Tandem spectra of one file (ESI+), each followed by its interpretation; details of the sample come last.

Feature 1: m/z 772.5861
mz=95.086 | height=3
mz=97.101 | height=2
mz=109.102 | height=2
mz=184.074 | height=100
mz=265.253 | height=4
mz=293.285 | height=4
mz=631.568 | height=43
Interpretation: Main product ions: 631.568 C41H75O4+, 184.074 C5H15NO4P+. The ion is C43H83NO8P+. Likely class: Glycerophospholipids. It comes off at 22.4 min.

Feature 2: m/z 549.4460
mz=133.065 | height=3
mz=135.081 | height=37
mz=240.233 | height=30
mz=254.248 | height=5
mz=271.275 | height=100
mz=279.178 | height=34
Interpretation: Ion C33H61N2O2S+; neutral C33H60N2O2S, RDBE 5; structure open. It comes off at 12.1 min.

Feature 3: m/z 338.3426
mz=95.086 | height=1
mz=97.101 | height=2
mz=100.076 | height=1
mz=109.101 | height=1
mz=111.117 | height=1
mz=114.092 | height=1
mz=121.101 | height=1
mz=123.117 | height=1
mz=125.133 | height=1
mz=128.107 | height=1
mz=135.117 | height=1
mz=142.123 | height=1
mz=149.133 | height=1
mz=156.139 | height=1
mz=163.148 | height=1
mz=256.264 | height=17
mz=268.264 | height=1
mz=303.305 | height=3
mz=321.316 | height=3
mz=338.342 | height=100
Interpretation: Assigned ions: 321.316 C22H41O+, 303.305 C22H39+, 256.264 C16H34NO+, 97.101 C7H13+. The ion is C22H44NO+. It comes off at 15.7 min.

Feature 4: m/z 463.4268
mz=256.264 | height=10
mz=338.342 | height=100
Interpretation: Ion formula probably C29H55N2O2+. It comes off at 15.7 min.

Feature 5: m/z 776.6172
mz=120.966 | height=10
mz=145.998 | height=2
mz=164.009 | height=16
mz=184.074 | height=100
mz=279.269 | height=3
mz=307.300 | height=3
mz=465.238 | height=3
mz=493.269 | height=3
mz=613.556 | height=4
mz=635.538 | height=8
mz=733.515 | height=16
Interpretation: Main product ions: 635.538 C36H76O6P+, 184.074 C5H15NO4P+. [M+H]+ of PC 35:0, C43H86NO8P (rule-based lipid annotation). It comes off at 22.6 min.

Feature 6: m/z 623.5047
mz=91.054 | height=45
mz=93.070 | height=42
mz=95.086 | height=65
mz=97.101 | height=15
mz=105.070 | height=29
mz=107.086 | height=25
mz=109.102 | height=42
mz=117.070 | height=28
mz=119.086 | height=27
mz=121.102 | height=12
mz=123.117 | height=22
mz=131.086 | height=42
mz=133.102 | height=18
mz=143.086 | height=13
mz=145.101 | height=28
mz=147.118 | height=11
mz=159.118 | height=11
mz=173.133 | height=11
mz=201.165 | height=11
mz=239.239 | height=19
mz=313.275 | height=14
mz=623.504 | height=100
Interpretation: Ion C41H67O4+, likely [M+H-H2O]+ of C41H68O5; structure open. Likely class: Glycerolipids. It comes off at 14.7 min.

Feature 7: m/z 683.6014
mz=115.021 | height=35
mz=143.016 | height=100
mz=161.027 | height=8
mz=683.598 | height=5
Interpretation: Ion formula probably C42H83O4S+. It comes off at 27.2 min.

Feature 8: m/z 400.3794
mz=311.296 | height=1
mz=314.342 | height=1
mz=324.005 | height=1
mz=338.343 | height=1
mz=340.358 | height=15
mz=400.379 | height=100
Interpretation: The ion is C24H50NO3+. It comes off at 14.4 min.

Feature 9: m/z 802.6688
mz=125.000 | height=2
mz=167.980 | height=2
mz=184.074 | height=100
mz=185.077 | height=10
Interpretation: Ion C46H93NO7P+, likely [M+H]+ of C46H92NO7P; structure open. Likely class: Glycerophospholipids. It comes off at 24.1 min.

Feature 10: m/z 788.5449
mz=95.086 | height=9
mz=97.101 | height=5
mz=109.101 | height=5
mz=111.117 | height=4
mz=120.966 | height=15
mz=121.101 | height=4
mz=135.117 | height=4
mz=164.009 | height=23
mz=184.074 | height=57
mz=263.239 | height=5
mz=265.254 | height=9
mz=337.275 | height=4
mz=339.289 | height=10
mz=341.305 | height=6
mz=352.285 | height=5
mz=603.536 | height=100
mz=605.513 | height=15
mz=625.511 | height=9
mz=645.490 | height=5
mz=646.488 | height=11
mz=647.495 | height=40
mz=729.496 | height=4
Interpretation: Ion C42H79NO10P+, likely [M+H]+ of C42H78NO10P; structure open. Likely class: Glycerophospholipids. It comes off at 18.1 min.

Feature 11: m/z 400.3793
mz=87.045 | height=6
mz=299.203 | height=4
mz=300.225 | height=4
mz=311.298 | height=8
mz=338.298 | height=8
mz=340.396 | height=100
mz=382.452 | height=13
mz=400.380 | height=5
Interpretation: The ion is C24H50NO3+. It comes off at 14.8 min.

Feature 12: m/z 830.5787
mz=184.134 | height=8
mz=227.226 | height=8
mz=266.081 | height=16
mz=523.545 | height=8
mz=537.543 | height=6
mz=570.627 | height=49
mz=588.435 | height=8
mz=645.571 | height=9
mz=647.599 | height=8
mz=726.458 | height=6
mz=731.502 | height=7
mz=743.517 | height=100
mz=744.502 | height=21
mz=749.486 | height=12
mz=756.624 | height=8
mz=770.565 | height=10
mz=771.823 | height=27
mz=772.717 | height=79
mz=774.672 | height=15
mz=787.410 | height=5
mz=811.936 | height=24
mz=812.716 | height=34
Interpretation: Unknown. It comes off at 15.9 min.

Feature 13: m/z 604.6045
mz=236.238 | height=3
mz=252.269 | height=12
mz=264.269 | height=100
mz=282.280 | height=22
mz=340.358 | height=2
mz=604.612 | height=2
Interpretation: Assigned ions: 282.280 C18H36NO+, 264.269 C18H34N+. The ion is C40H78NO2+. Likely class: Sphingolipids. It comes off at 23.7 min.

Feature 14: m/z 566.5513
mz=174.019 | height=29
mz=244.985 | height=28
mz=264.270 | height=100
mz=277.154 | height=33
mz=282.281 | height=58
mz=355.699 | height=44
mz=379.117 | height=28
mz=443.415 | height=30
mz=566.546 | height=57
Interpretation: Level 3: Cer 18:1;O2/18:0 | C36H71NO3 | [M+H]+. It comes off at 22.6 min.

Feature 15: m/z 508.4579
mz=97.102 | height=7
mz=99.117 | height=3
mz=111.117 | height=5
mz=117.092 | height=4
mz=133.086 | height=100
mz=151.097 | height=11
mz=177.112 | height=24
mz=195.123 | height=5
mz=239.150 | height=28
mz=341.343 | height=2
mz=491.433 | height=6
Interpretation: Fragment formulas: 491.433 C28H59O6+, 239.150 C10H23O6+, 151.097 C6H15O4+, 97.102 C7H13+. Ion C28H62NO6+, likely [M+NH4]+ of C28H58O6; structure open. Likely class: Organooxygen compounds. It comes off at 13.5 min.
Structure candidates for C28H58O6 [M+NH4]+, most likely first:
  2-[2-[2-[2-(2-octadecoxyethoxy)ethoxy]ethoxy]ethoxy]ethanol, CCCCCCCCCCCCCCCCCCOCCOCCOCCOCCOCCO, p=50%
  CCCCCCCCCCCCCCCCCCC(O)COCCOCCOCCOCCO, p=3%
  other, p=47%

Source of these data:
Sample origin: Homo sapiens
Instrument: LTQ Orbitrap Velos
Material: cells
Time: 48 h
Strain: HEK293T
Dataset: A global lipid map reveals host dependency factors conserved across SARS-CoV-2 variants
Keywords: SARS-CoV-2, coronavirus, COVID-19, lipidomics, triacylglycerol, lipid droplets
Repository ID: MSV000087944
